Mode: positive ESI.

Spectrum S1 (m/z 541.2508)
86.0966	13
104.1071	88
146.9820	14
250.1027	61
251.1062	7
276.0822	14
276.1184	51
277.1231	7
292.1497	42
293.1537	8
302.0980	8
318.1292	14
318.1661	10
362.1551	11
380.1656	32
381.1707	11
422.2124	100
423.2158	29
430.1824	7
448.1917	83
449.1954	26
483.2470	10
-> The ion is C33H34FN2O4+. Eluted at 5.1 min.
Peak assignments: 86.0966 C5H12N+; 104.1071 C5H14NO+; 250.1027 C17H13FN+; 276.1184 C19H15FN+; 292.1497 C20H19FN+; 318.1661 C22H21FN+; 483.2470 C31H32FN2O2+ (C2H2O2 lost)

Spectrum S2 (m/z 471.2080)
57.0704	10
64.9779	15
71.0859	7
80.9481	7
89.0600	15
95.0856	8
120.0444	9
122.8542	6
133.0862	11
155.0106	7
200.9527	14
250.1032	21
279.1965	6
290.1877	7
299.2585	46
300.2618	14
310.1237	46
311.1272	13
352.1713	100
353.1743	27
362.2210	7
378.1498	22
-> Ion C29H28FN2O3+, likely [M+H]+ of C29H27FN2O3; structure open. Eluted at 5.3 min.
Peak assignments: 57.0704 C4H9+; 71.0859 C5H11+; 95.0856 C7H11+; 120.0444 C7H6NO+; 250.1032 C17H13FN+
Chance of each structure for C29H27FN2O3 [M+H]+: CC(C)c1c(C(=O)Nc2ccccc2)c(-c2ccccc2)c(-c2ccc(F)cc2)n1CCC(=O)O (in silico): 0.19; other: 0.81

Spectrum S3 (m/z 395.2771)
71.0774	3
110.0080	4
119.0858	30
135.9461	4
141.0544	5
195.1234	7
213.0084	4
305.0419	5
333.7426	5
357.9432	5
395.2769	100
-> No annotation. Eluted at 5.6 min.

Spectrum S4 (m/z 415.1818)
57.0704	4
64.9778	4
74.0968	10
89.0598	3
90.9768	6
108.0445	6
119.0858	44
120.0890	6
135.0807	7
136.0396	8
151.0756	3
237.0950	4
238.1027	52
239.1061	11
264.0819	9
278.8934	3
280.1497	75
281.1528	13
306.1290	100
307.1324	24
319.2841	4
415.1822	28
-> Ion C26H24FN2O2+, likely [M+H]+ of C26H23FN2O2; structure open. Eluted at 5.7 min.
Peak assignments: 74.0968 C4H12N+; 108.0445 C6H6NO+; 119.0858 C9H11+; 135.0807 C9H11O+; 136.0396 C7H6NO2+; 238.1027 C16H13FN+ (C10H11NO2 lost); 280.1497 C19H19FN+ (C7H5NO2 lost); 415.1822 C26H24FN2O2+ precursor
Chance of each structure for C26H23FN2O2 [M+H]+: CC(C)c1[nH]c(-c2ccc(F)cc2)c(-c2ccccc2)c1C(=O)Nc1ccc(O)cc1: 0.10; other: 0.90

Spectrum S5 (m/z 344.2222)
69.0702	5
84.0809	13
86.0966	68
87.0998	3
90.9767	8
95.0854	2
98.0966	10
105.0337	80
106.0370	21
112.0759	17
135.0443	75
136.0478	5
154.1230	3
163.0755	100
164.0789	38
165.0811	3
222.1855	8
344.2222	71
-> The ion is C21H30NO3+. Class: Benzodioxoles. May be an in-source fragment. Eluted at 5.7 min.
Peak assignments: 69.0702 C5H9+; 84.0809 C5H10N+; 86.0966 C5H12N+; 98.0966 C6H12N+; 105.0337 C7H5O+; 112.0759 C6H10NO+; 135.0443 C8H7O2+; 163.0755 C10H11O2+ (C11H19NO lost); 222.1855 C14H24NO+ (C7H6O2 lost); 344.2222 C21H30NO3+ precursor

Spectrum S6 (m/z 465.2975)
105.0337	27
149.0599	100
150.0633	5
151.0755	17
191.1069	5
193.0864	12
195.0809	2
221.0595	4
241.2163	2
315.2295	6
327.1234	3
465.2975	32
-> The ion is C28H42NaO4+. Another ion of the same compound would help confirm this. Eluted at 5.8 min.
Peak assignments: 105.0337 C7H5O+; 149.0599 C9H9O2+; 151.0755 C9H11O2+; 191.1069 C12H15O2+; 193.0864 C11H13O3+; 315.2295 C19H32NaO2+ (C9H10O2 lost); 465.2975 C28H42NaO4+ precursor

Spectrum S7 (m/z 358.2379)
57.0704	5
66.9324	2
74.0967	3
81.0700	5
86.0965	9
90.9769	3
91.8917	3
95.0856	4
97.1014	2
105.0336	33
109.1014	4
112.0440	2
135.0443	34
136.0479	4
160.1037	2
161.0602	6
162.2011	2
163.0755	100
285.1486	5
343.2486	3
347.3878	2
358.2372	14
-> The ion is C22H32NO3+. Class: Benzodioxoles. Eluted at 5.8 min.
Peak assignments: 57.0704 C4H9+; 81.0700 C6H9+; 86.0965 C5H12N+; 95.0856 C7H11+; 105.0336 C7H5O+; 109.1014 C8H13+; 135.0443 C8H7O2+; 161.0602 C10H9O2+ (C12H23NO lost); 163.0755 C10H11O2+ (C12H21NO lost); 285.1486 C18H21O3+ (C4H11N lost); 358.2372 C22H32NO3+ precursor

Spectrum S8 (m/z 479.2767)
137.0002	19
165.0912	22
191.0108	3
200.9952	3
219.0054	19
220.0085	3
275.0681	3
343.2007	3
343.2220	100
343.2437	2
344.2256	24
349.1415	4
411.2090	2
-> No annotation. Eluted at 6.1 min.

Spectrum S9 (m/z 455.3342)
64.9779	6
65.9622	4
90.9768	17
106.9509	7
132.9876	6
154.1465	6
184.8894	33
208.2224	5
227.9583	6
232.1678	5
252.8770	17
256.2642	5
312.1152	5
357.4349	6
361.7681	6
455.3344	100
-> Unassigned. Eluted at 6.9 min.

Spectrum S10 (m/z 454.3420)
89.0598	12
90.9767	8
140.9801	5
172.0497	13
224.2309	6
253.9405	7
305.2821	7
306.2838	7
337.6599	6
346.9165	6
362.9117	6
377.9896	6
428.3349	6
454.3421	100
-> No annotation. Eluted at 7.1 min.

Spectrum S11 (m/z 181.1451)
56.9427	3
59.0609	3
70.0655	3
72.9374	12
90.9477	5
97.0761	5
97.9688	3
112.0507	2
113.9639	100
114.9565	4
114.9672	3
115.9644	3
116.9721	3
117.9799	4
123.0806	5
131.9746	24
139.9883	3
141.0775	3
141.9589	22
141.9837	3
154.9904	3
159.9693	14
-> No confident match or formula. Eluted at 7.3 min.

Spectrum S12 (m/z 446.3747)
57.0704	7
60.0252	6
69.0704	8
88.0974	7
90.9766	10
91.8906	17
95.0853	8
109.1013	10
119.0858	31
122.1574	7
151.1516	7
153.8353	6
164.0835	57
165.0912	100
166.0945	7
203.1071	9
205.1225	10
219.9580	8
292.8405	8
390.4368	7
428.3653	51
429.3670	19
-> Formula only (level 4): C27H47N3O2, [M+H]+. Eluted at 7.4 min.
Peak assignments: 57.0704 C4H9+; 69.0704 C5H9+; 95.0853 C7H11+; 109.1013 C8H13+; 119.0858 C9H11+; 164.0835 C10H12O2+•; 165.0912 C10H13O2+; 203.1071 C13H15O2+; 205.1225 C13H17O2+; 428.3653 C27H46N3O+ (H2O lost)

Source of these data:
Source: Homo sapiens
Acquired on: Q Exactive
Study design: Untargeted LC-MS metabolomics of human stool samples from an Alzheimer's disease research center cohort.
Material: stool
Data set: U19 Stanford ADRC Samples
